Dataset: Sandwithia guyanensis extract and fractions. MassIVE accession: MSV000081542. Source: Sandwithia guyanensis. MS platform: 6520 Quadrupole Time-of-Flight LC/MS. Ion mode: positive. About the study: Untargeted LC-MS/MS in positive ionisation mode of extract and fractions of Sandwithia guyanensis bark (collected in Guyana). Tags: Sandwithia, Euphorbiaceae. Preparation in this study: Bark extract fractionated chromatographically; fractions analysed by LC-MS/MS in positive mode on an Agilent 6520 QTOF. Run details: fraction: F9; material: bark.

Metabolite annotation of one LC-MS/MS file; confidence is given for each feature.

{"spectrum": "F1", "selectedIonMz": 315.1942, "charge": "1+", "rtSec": 573, "masses": [225.1263, 175.1100, 173.1305, 173.0959, 157.0996, 133.1037, 121.0999, 121.0643, 119.0857, 111.0423, 107.0845, 105.0703, 95.0853, 93.0696, 83.0131, 81.0697, 69.0698, 69.0331], "heights": [299, 432, 304, 394, 365, 345, 315, 440, 578, 331, 548, 999, 300, 436, 350, 299, 346, 379], "annotation": ["", "", "", "C12H13O+", "", "", "", "C8H9O+", "C9H11+", "", "", "C8H9+", "C7H11+", "C7H9+", "C4H3O2+", "C6H9+", "C5H9+", "C4H5O+"]}
ID: The ion is C20H27O3+.

{"spectrum": "F2", "selectedIonMz": 301.2152, "charge": "1+", "rtSec": 573, "masses": [201.0922, 189.1275, 161.0956, 147.1173, 145.1018, 131.0855, 121.1025, 119.0842, 107.0849, 105.0706, 95.0856, 93.0710, 91.0536, 81.0694, 69.0703, 69.0340, 57.0332, 55.0543], "heights": [344, 300, 498, 488, 758, 289, 844, 450, 423, 470, 999, 400, 822, 379, 757, 345, 354, 604], "annotation": ["", "C13H17O+", "C11H13O+", "C11H15+", "C11H13+", "C10H11+", "", "", "C8H11+", "C8H9+", "C7H11+", "", "C7H7+", "C6H9+", "C5H9+", "C4H5O+", "C3H5O+", "C4H7+"]}
ID: The ion is C20H29O2+.

{"spectrum": "F3", "selectedIonMz": 315.1942, "charge": "1+", "rtSec": 574, "masses": [175.1121, 161.0979, 159.0822, 147.1172, 135.0817, 133.1019, 131.0847, 121.1017, 119.0856, 111.0447, 109.1014, 107.0859, 105.0705, 95.0856, 93.0701, 79.0546, 67.0552, 55.0546], "heights": [547, 417, 290, 354, 364, 421, 301, 690, 375, 270, 897, 885, 827, 390, 999, 308, 633, 532], "annotation": ["C12H15O+", "", "", "C11H15+", "", "C10H13+", "C10H11+", "C9H13+", "C9H11+", "C6H7O2+", "C8H13+", "C8H11+", "C8H9+", "C7H11+", "C7H9+", "C6H7+", "C5H7+", "C4H7+"]}
ID: Ion C20H27O3+, likely [M+H]+ of C20H26O3; structure open.
Structure candidates for C20H26O3 [M+H]+, most likely first: 4-Oxoretinoic acid, CC(C=CC1=C(C)C(=O)CCC1(C)C)=CC=CC(C)=CC(=O)O: 0.16; CC1=C(CCc2ccoc2)C2(C)CCCC(C)(C)C2=COC1=O: 0.04; Jolkinolide A, CC1=C2C(=CC3C4(C)CCCC(C)(C)C4CCC34OC24)OC1=O: 0.04; none of these: 0.76

{"spectrum": "F4", "selectedIonMz": 299.1995, "charge": "1+", "rtSec": 575, "masses": [211.1507, 195.1170, 187.1121, 183.1181, 173.0971, 169.1006, 168.0924, 159.1169, 145.1019, 143.0849, 129.0713, 107.0856, 95.0852, 91.0547, 81.0700, 77.0402, 69.0707, 67.0547], "heights": [254, 315, 310, 461, 882, 318, 271, 379, 811, 578, 273, 261, 359, 415, 648, 369, 999, 238], "annotation": ["", "C15H15+", "C13H15O+", "", "C12H13O+", "C13H13+", "", "C12H15+", "C11H13+", "C11H11+", "", "C8H11+", "C7H11+", "C7H7+", "C6H9+", "", "C5H9+", "C5H7+"]}
ID: The ion is C20H27O2+.

{"spectrum": "F5", "selectedIonMz": 299.1995, "charge": "1+", "rtSec": 576, "masses": [183.1163, 181.1015, 173.0944, 169.1000, 159.0789, 157.1012, 145.1003, 141.0703, 135.0800, 131.0854, 123.0817, 121.1007, 119.0846, 107.0849, 105.0690, 91.0538, 69.0698, 67.0545], "heights": [417, 364, 445, 679, 488, 999, 418, 472, 332, 623, 367, 298, 374, 650, 447, 527, 347, 668], "annotation": ["C14H15+", "C14H13+", "", "", "", "C12H13+", "C11H13+", "C11H9+", "C9H11O+", "C10H11+", "", "C9H13+", "C9H11+", "C8H11+", "C8H9+", "C7H7+", "C5H9+", "C5H7+"]}
ID: The ion is C20H27O2+.

{"spectrum": "F6", "selectedIonMz": 315.1942, "charge": "1+", "rtSec": 577, "masses": [173.0973, 161.0947, 149.0975, 145.1018, 143.0850, 135.0799, 121.1016, 121.0653, 119.0866, 111.0429, 107.0837, 105.0699, 97.0286, 93.0703, 91.0547, 81.0694, 77.0388, 69.0703], "heights": [298, 462, 259, 335, 416, 357, 544, 355, 619, 818, 336, 458, 515, 999, 699, 392, 343, 519], "annotation": ["", "", "", "C11H13+", "C11H11+", "C9H11O+", "C9H13+", "C8H9O+", "", "", "", "C8H9+", "C5H5O2+", "C7H9+", "C7H7+", "C6H9+", "C6H5+", "C5H9+"]}
ID: The ion is C20H27O3+.

{"spectrum": "F7", "selectedIonMz": 299.1995, "charge": "1+", "rtSec": 580, "masses": [224.1550, 211.1491, 210.1046, 197.1311, 195.1170, 173.0938, 169.1015, 167.0842, 145.1012, 128.0620, 119.0822, 109.0991, 93.0696, 91.0538, 81.0686, 77.0370, 69.0699, 57.0688], "heights": [281, 312, 291, 359, 302, 292, 237, 265, 240, 390, 310, 237, 405, 248, 460, 275, 999, 299], "annotation": ["C17H20+•", "C16H19+ (loss of C4H8O2)", "C15H14O+•", "", "C15H15+", "", "C13H13+", "", "C11H13+", "C10H8+•", "", "", "C7H9+", "C7H7+", "", "", "C5H9+", ""]}
ID: The ion is C20H27O2+.

{"spectrum": "F8", "selectedIonMz": 301.2152, "charge": "1+", "rtSec": 581, "masses": [163.1456, 145.0999, 145.0632, 133.1009, 130.0761, 121.0992, 119.0841, 109.0999, 107.0854, 105.0694, 95.0853, 93.0692, 81.0697, 79.0533, 77.0396, 69.0703, 67.0535, 55.0544], "heights": [454, 318, 312, 409, 304, 361, 350, 403, 615, 430, 666, 599, 492, 563, 458, 999, 404, 363], "annotation": ["", "", "", "C10H13+", "", "", "", "", "C8H11+", "C8H9+", "C7H11+", "C7H9+", "C6H9+", "C6H7+", "C6H5+", "C5H9+", "C5H7+", "C4H7+"]}
ID: The ion is C20H29O2+.

{"spectrum": "F9", "selectedIonMz": 331.1896, "charge": "1+", "rtSec": 583, "masses": [169.1020, 161.0975, 145.1005, 133.0658, 129.0685, 123.0783, 121.1015, 119.0863, 109.1002, 109.0639, 107.0852, 105.0685, 95.0859, 93.0702, 91.0546, 83.0131, 67.0547, 57.0702], "heights": [151, 133, 216, 147, 142, 175, 174, 135, 131, 142, 374, 170, 293, 541, 270, 999, 200, 171], "annotation": ["C13H13+", "", "C11H13+", "C9H9O+", "", "", "C9H13+", "C9H11+", "", "C7H9O+", "C8H11+", "", "C7H11+", "C7H9+", "C7H7+", "C4H3O2+", "C5H7+", "C4H9+"]}
ID: Ion C20H27O4+, likely [M+H]+ of C20H26O4; structure open.

{"spectrum": "F10", "selectedIonMz": 315.1942, "charge": "1+", "rtSec": 583, "masses": [217.1237, 163.1098, 161.0956, 159.0807, 157.0991, 149.0945, 122.1090, 121.1020, 119.0860, 117.0701, 111.0437, 109.0999, 107.0844, 105.0696, 95.0863, 93.0696, 91.0545, 79.0532], "heights": [322, 391, 999, 323, 498, 465, 455, 580, 762, 377, 685, 373, 383, 698, 676, 411, 992, 319], "annotation": ["", "", "C11H13O+", "C11H11O+", "", "", "", "C9H13+", "C9H11+", "C9H9+", "C6H7O2+", "", "", "C8H9+", "C7H11+", "C7H9+", "C7H7+", ""]}
ID: The ion is C20H27O3+.
Structure candidates for C20H26O3 [M+H]+, most likely first: 4-Oxoretinoic acid, CC(C=CC1=C(C)C(=O)CCC1(C)C)=CC=CC(C)=CC(=O)O: 0.16; none of these: 0.84

{"spectrum": "F11", "selectedIonMz": 347.1836, "charge": "1+", "rtSec": 583, "masses": [203.0696, 175.0754, 171.0788, 159.1157, 147.1166, 147.0798, 145.1011, 145.0632, 143.0851, 133.1010, 121.0632, 105.0695, 95.0851, 93.0693, 91.0539, 83.0123, 69.0699, 55.0535], "heights": [520, 201, 176, 133, 151, 148, 219, 150, 147, 150, 135, 312, 226, 383, 283, 999, 212, 223], "annotation": ["C12H11O3+", "C11H11O2+", "", "", "C11H15+", "C10H11O+", "C11H13+", "", "C11H11+", "C10H13+", "", "C8H9+", "C7H11+", "C7H9+", "C7H7+", "C4H3O2+", "C5H9+", "C4H7+"]}
ID: The ion is C20H27O5+.

{"spectrum": "F12", "selectedIonMz": 331.1896, "charge": "1+", "rtSec": 584, "masses": [172.0876, 165.0699, 163.0737, 159.0790, 155.0837, 145.1008, 133.1000, 131.0845, 123.1153, 121.1007, 109.1010, 107.0836, 105.0696, 95.0858, 91.0524, 83.0124, 57.0325, 55.0531], "heights": [75, 67, 125, 169, 102, 75, 82, 100, 98, 72, 67, 91, 155, 295, 70, 999, 74, 109], "annotation": ["", "C13H9+", "", "", "", "C11H13+", "", "", "", "C9H13+", "C8H13+", "", "C8H9+", "C7H11+", "", "C4H3O2+", "C3H5O+", ""]}
ID: The ion is C20H27O4+.

{"spectrum": "F13", "selectedIonMz": 347.1836, "charge": "1+", "rtSec": 585, "masses": [203.0688, 175.0738, 173.1335, 163.0740, 159.1155, 157.1002, 155.0849, 151.0743, 147.1153, 143.0858, 133.0998, 121.1001, 119.0846, 105.0702, 93.0692, 83.0123, 69.0695, 67.0540], "heights": [572, 318, 183, 214, 223, 228, 186, 227, 194, 185, 209, 358, 182, 321, 530, 999, 259, 185], "annotation": ["", "", "C13H17+", "", "", "", "C12H11+", "", "", "C11H11+", "", "", "C9H11+", "C8H9+", "C7H9+", "C4H3O2+", "C5H9+", "C5H7+"]}
ID: The ion is C20H27O5+.

{"spectrum": "F14", "selectedIonMz": 333.2044, "charge": "1+", "rtSec": 586, "masses": [189.0915, 157.1027, 149.1296, 149.0955, 135.1176, 123.0798, 119.0846, 109.1012, 109.0639, 107.0850, 105.0693, 95.0855, 93.0698, 81.0704, 69.0704, 69.0338, 67.0541, 55.0542], "heights": [216, 290, 220, 359, 219, 295, 414, 448, 378, 577, 228, 999, 451, 320, 314, 497, 260, 312], "annotation": ["C12H13O2+", "", "", "C10H13O+", "C10H15+", "C8H11O+", "C9H11+", "C8H13+", "C7H9O+", "C8H11+", "C8H9+", "C7H11+", "C7H9+", "C6H9+", "C5H9+", "C4H5O+", "C5H7+", "C4H7+"]}
ID: The ion is C20H29O4+.

{"spectrum": "F15", "selectedIonMz": 315.1942, "charge": "1+", "rtSec": 586, "masses": [211.1109, 183.1151, 181.1013, 161.0951, 158.0716, 157.1000, 147.0790, 131.0855, 121.1002, 119.0866, 107.0848, 105.0690, 95.0847, 95.0501, 93.0694, 91.0542, 69.0700, 67.0551], "heights": [326, 328, 358, 287, 290, 796, 285, 492, 349, 438, 999, 348, 663, 333, 919, 725, 626, 790], "annotation": ["C15H15O+", "", "C14H13+", "", "", "", "", "C10H11+", "", "C9H11+", "C8H11+", "C8H9+", "C7H11+", "C6H7O+", "C7H9+", "C7H7+", "C5H9+", "C5H7+"]}
ID: The ion is C20H27O3+.

{"spectrum": "F16", "selectedIonMz": 350.2310, "charge": "1+", "rtSec": 586, "masses": [161.0949, 151.0749, 143.0852, 133.1003, 131.0865, 123.1165, 121.1017, 119.0845, 109.1004, 107.0846, 95.0849, 93.0700, 91.0538, 81.0704, 79.0545, 69.0699, 67.0545, 55.0543], "heights": [382, 769, 390, 676, 652, 407, 677, 809, 685, 400, 999, 746, 430, 620, 549, 386, 569, 767], "annotation": ["", "C9H11O2+", "C11H11+", "C10H13+", "C10H11+", "C9H15+", "C9H13+", "", "C8H13+", "C8H11+", "C7H11+", "C7H9+", "C7H7+", "C6H9+", "C6H7+", "C5H9+", "C5H7+", "C4H7+"]}
ID: Ion C20H32NO4+, likely [M+NH4]+ of C20H28O4; structure open.

{"spectrum": "F17", "selectedIonMz": 333.2044, "charge": "1+", "rtSec": 587, "masses": [161.0942, 151.0747, 147.1162, 133.1002, 121.1009, 109.1014, 107.0853, 105.0698, 95.0853, 93.0695, 91.0539, 81.0708, 69.0703, 69.0334, 67.0545, 57.0700, 57.0330, 55.0548], "heights": [365, 507, 425, 456, 645, 420, 891, 564, 999, 528, 639, 468, 746, 381, 674, 388, 494, 344], "annotation": ["", "C9H11O2+", "C11H15+", "", "C9H13+", "C8H13+", "C8H11+", "C8H9+", "C7H11+", "C7H9+", "C7H7+", "C6H9+", "C5H9+", "C4H5O+", "C5H7+", "C4H9+", "C3H5O+", "C4H7+"]}
ID: Ion C20H29O4+, likely [M+H]+ of C20H28O4; structure open.

{"spectrum": "F18", "selectedIonMz": 350.2310, "charge": "1+", "rtSec": 588, "masses": [171.1167, 151.0757, 143.0860, 135.1173, 135.0803, 133.1014, 121.1005, 119.0859, 109.1008, 107.0852, 105.0703, 95.0858, 93.0706, 91.0541, 81.0696, 69.0702, 67.0550, 55.0543], "heights": [542, 666, 471, 540, 636, 507, 680, 544, 575, 999, 605, 737, 497, 503, 666, 668, 611, 640], "annotation": ["C13H15+", "C9H11O2+", "C11H11+", "C10H15+", "C9H11O+", "C10H13+", "C9H13+", "C9H11+", "C8H13+", "C8H11+", "C8H9+", "C7H11+", "C7H9+", "C7H7+", "C6H9+", "C5H9+", "C5H7+", "C4H7+"]}
ID: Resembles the [M+NH4]+ spectrum of 9-hydroxy-1,4a-dimethyl-7-propan-2-yl-2,3,4,9,10,10a-hexahydrophenanthrene-1-carboxylic acid (CC(C)c1ccc2c(c1)C(O)CC1C(C)(C(=O)O)CCCC21C, m/z 334.2377); the precursor differs by +O. 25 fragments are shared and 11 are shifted. Ion C20H32NO4+, neutral C20H28O4. The formula is firmer than the structure.

{"spectrum": "F19", "selectedIonMz": 350.2310, "charge": "1+", "rtSec": 590, "masses": [185.0959, 157.1008, 151.0751, 147.1154, 135.1164, 123.0800, 119.0854, 109.1008, 107.0858, 105.0706, 95.0855, 93.0698, 81.0704, 69.0700, 69.0333, 67.0543, 57.0337, 55.0546], "heights": [340, 315, 651, 354, 468, 320, 733, 469, 764, 725, 999, 534, 375, 522, 332, 397, 429, 347], "annotation": ["C13H13O+", "C12H13+", "C9H11O2+", "", "C10H15+", "C8H11O+", "C9H11+", "C8H13+", "C8H11+", "C8H9+", "C7H11+", "C7H9+", "C6H9+", "C5H9+", "", "C5H7+", "", "C4H7+"]}
ID: Level 3: related to the [M+NH4]+ ion of 9-hydroxy-1,4a-dimethyl-7-propan-2-yl-2,3,4,9,10,10a-hexahydrophenanthrene-1-carboxylic acid, CC(C)c1ccc2c(c1)C(O)CC1C(C)(C(=O)O)CCCC21C, with +O (+15.9949 Da). 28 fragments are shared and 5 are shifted. Formula C20H28O4, [M+NH4]+. The scaffold is a hypothesis.

{"spectrum": "F20", "selectedIonMz": 350.2310, "charge": "1+", "rtSec": 591, "masses": [199.1129, 151.0761, 145.1014, 135.1168, 135.0812, 121.1013, 119.0857, 109.1010, 107.0855, 105.0701, 95.0862, 93.0699, 81.0705, 69.0705, 69.0337, 67.0547, 57.0332, 55.0548], "heights": [362, 438, 537, 414, 407, 511, 567, 573, 964, 745, 999, 557, 918, 606, 609, 397, 368, 767], "annotation": ["", "C9H11O2+", "C11H13+", "C10H15+", "C9H11O+", "C9H13+", "C9H11+", "C8H13+", "C8H11+", "C8H9+", "C7H11+", "C7H9+", "C6H9+", "C5H9+", "C4H5O+", "C5H7+", "C3H5O+", "C4H7+"]}
ID: The ion is C20H32NO4+.

{"spectrum": "F21", "selectedIonMz": 315.1942, "charge": "1+", "rtSec": 591, "masses": [157.1008, 149.0968, 145.1011, 143.0847, 135.0809, 131.0848, 119.0840, 109.1011, 107.0855, 105.0708, 95.0853, 93.0692, 91.0538, 81.0694, 69.0704, 69.0334, 67.0543, 55.0548], "heights": [983, 466, 559, 752, 376, 436, 382, 608, 440, 999, 848, 420, 496, 738, 650, 945, 647, 809], "annotation": ["C12H13+", "C10H13O+", "C11H13+", "C11H11+", "C9H11O+", "C10H11+", "", "C8H13+", "C8H11+", "C8H9+", "C7H11+", "C7H9+", "C7H7+", "C6H9+", "C5H9+", "C4H5O+", "C5H7+", "C4H7+"]}
ID: The ion is C20H27O3+.
Structure candidates for C20H26O3 [M+H]+, most likely first: 4-Oxoretinoic acid, CC(C=CC1=C(C)C(=O)CCC1(C)C)=CC=CC(C)=CC(=O)O: 0.13; none of these: 0.87

{"spectrum": "F22", "selectedIonMz": 350.2310, "charge": "1+", "rtSec": 592, "masses": [149.0953, 147.1165, 135.1168, 135.0800, 133.1000, 123.0812, 121.1008, 119.0856, 109.1006, 107.0852, 105.0701, 95.0853, 93.0697, 81.0694, 69.0703, 69.0333, 67.0539, 55.0545], "heights": [410, 514, 481, 420, 409, 535, 662, 753, 442, 901, 483, 999, 591, 842, 727, 404, 554, 452], "annotation": ["C10H13O+", "C11H15+", "C10H15+", "C9H11O+", "", "C8H11O+", "C9H13+", "C9H11+", "C8H13+", "C8H11+", "C8H9+", "C7H11+", "C7H9+", "C6H9+", "C5H9+", "", "C5H7+", "C4H7+"]}
ID: Level 3: related to the [M+NH4]+ ion of 9-hydroxy-1,4a-dimethyl-7-propan-2-yl-2,3,4,9,10,10a-hexahydrophenanthrene-1-carboxylic acid, CC(C)c1ccc2c(c1)C(O)CC1C(C)(C(=O)O)CCCC21C, with +O (+15.9949 Da). (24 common, 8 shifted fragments) Formula C20H28O4, [M+NH4]+. The formula is firmer than the structure.

{"spectrum": "F23", "selectedIonMz": 350.2310, "charge": "1+", "rtSec": 593, "masses": [161.0963, 147.1167, 135.1167, 133.1016, 121.1005, 121.0655, 119.0849, 109.1006, 107.0856, 105.0699, 95.0851, 93.0698, 81.0699, 79.0542, 69.0701, 69.0332, 67.0543, 55.0542], "heights": [427, 481, 450, 450, 586, 452, 657, 676, 866, 514, 999, 758, 572, 472, 701, 794, 477, 582], "annotation": ["", "C11H15+", "", "C10H13+", "C9H13+", "C8H9O+", "C9H11+", "C8H13+", "C8H11+", "C8H9+", "C7H11+", "C7H9+", "C6H9+", "C6H7+", "C5H9+", "C4H5O+", "C5H7+", "C4H7+"]}
ID: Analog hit: 7-hydroxy-1,4a-dimethyl-9-oxo-7-propan-2-yl-2,3,4,4b,5,6,10,10a-octahydrophenanthrene-1-carboxylic acid | CC(C)C1(O)C=C2C(=O)CC3C(C)(C(=O)O)CCCC3(C)C2CC1 | [M+NH4]+ | delta -2.0157 | -H2. (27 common, 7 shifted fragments) Likely C20H28O4, observed as [M+NH4]+. The link is tentative.

{"spectrum": "F24", "selectedIonMz": 315.1942, "charge": "1+", "rtSec": 593, "masses": [199.1102, 195.1171, 191.1055, 189.0907, 157.1003, 147.1161, 145.1012, 133.1003, 121.1007, 119.0855, 107.0850, 105.0697, 93.0695, 91.0541, 69.0695, 69.0328, 57.0338, 55.0541], "heights": [524, 480, 451, 655, 905, 461, 497, 573, 546, 508, 974, 509, 999, 664, 785, 602, 548, 647], "annotation": ["", "C15H15+", "", "C12H13O2+", "C12H13+", "C11H15+", "C11H13+", "C10H13+", "C9H13+", "C9H11+", "C8H11+", "C8H9+", "C7H9+", "C7H7+", "C5H9+", "C4H5O+", "C3H5O+", "C4H7+"]}
ID: The ion is C20H27O3+.

{"spectrum": "F25", "selectedIonMz": 350.2310, "charge": "1+", "rtSec": 594, "masses": [151.0744, 147.1161, 135.0801, 133.1009, 123.0802, 121.1001, 119.0855, 109.1009, 107.0853, 105.0697, 95.0854, 95.0492, 93.0695, 81.0697, 69.0694, 69.0328, 67.0542, 55.0538], "heights": [432, 566, 392, 483, 437, 543, 698, 561, 999, 499, 849, 457, 633, 826, 665, 480, 869, 595], "annotation": ["", "C11H15+", "C9H11O+", "C10H13+", "C8H11O+", "", "C9H11+", "C8H13+", "C8H11+", "C8H9+", "C7H11+", "C6H7O+", "C7H9+", "C6H9+", "C5H9+", "", "C5H7+", "C4H7+"]}
ID: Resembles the [M+NH4]+ spectrum of 9-hydroxy-1,4a-dimethyl-7-propan-2-yl-2,3,4,9,10,10a-hexahydrophenanthrene-1-carboxylic acid (CC(C)c1ccc2c(c1)C(O)CC1C(C)(C(=O)O)CCCC21C, m/z 334.2377); the precursor differs by +O. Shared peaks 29, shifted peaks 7. Formula C20H28O4, [M+NH4]+. Probably an extra oxygen (hydroxylated or oxidized form); the site is not known. The formula is firmer than the structure.

{"spectrum": "F26", "selectedIonMz": 315.1942, "charge": "1+", "rtSec": 594, "masses": [201.0894, 185.0950, 173.0949, 157.0992, 145.1013, 135.0802, 119.0852, 107.0845, 105.0694, 95.0854, 93.0689, 91.0538, 81.0695, 79.0536, 69.0703, 69.0332, 67.0543, 55.0544], "heights": [370, 340, 536, 446, 363, 422, 380, 505, 720, 478, 371, 385, 635, 428, 350, 374, 555, 999], "annotation": ["", "", "", "", "C11H13+", "C9H11O+", "C9H11+", "", "C8H9+", "C7H11+", "", "C7H7+", "C6H9+", "C6H7+", "C5H9+", "C4H5O+", "C5H7+", "C4H7+"]}
ID: The ion is C20H27O3+.

{"spectrum": "F27", "selectedIonMz": 350.2310, "charge": "1+", "rtSec": 595, "masses": [157.1014, 151.0754, 147.1171, 145.1021, 135.1170, 133.1011, 121.1009, 119.0859, 109.1012, 107.0859, 105.0707, 95.0856, 93.0701, 81.0705, 69.0705, 69.0339, 67.0543, 55.0546], "heights": [342, 352, 380, 471, 524, 511, 541, 694, 570, 829, 527, 999, 653, 873, 817, 499, 452, 594], "annotation": ["C12H13+", "C9H11O2+", "C11H15+", "C11H13+", "C10H15+", "C10H13+", "C9H13+", "C9H11+", "C8H13+", "C8H11+", "C8H9+", "C7H11+", "C7H9+", "C6H9+", "C5H9+", "", "C5H7+", "C4H7+"]}
ID: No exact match. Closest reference: 9-hydroxy-1,4a-dimethyl-7-propan-2-yl-2,3,4,9,10,10a-hexahydrophenanthrene-1-carboxylic acid, CC(C)c1ccc2c(c1)C(O)CC1C(C)(C(=O)O)CCCC21C ([M+NH4]+ 334.2377), shifted by +15.9949 (+O). (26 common, 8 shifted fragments) Formula C20H28O4, [M+NH4]+. The scaffold is a hypothesis.

{"spectrum": "F28", "selectedIonMz": 315.1942, "charge": "1+", "rtSec": 595, "masses": [201.0918, 175.1120, 173.0956, 157.1009, 147.0798, 145.1004, 143.0846, 123.0805, 119.0864, 109.1012, 107.0857, 105.0704, 95.0857, 93.0702, 91.0541, 81.0703, 69.0705, 55.0546], "heights": [394, 348, 517, 507, 339, 337, 453, 434, 598, 386, 560, 778, 999, 767, 651, 488, 638, 485], "annotation": ["C13H13O2+", "C12H15O+", "C12H13O+", "C12H13+", "C10H11O+", "C11H13+", "C11H11+", "C8H11O+", "C9H11+", "C8H13+", "C8H11+", "C8H9+", "C7H11+", "C7H9+", "C7H7+", "C6H9+", "C5H9+", "C4H7+"]}
ID: Ion C20H27O3+, likely [M+H]+ of C20H26O3; structure open.
Structure candidates for C20H26O3 [M+H]+, most likely first: CC1=CC23C(=O)C(O)=C(C)C(=O)C24C(C1)CC(C)C4CCC3C: 0.18; none of these: 0.82

{"spectrum": "F29", "selectedIonMz": 350.2310, "charge": "1+", "rtSec": 596, "masses": [175.0752, 151.0748, 147.1165, 135.1170, 133.1012, 121.1009, 119.0852, 109.1008, 107.0853, 105.0703, 95.0855, 93.0699, 81.0703, 79.0546, 69.0701, 69.0335, 67.0545, 55.0544], "heights": [289, 411, 439, 611, 408, 390, 443, 316, 865, 482, 999, 575, 594, 304, 616, 352, 401, 497], "annotation": ["C11H11O2+", "C9H11O2+", "C11H15+", "C10H15+", "C10H13+", "C9H13+", "C9H11+", "C8H13+", "C8H11+", "C8H9+", "C7H11+", "C7H9+", "C6H9+", "C6H7+", "C5H9+", "", "C5H7+", "C4H7+"]}
ID: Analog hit: 9-hydroxy-1,4a-dimethyl-7-propan-2-yl-2,3,4,9,10,10a-hexahydrophenanthrene-1-carboxylic acid | CC(C)c1ccc2c(c1)C(O)CC1C(C)(C(=O)O)CCCC21C | [M+NH4]+ | delta +15.9949 | +O. 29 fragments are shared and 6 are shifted. That gives C20H28O4 ([M+NH4]+). Reads as an extra oxygen (hydroxylated or oxidized form). The formula is firmer than the structure.
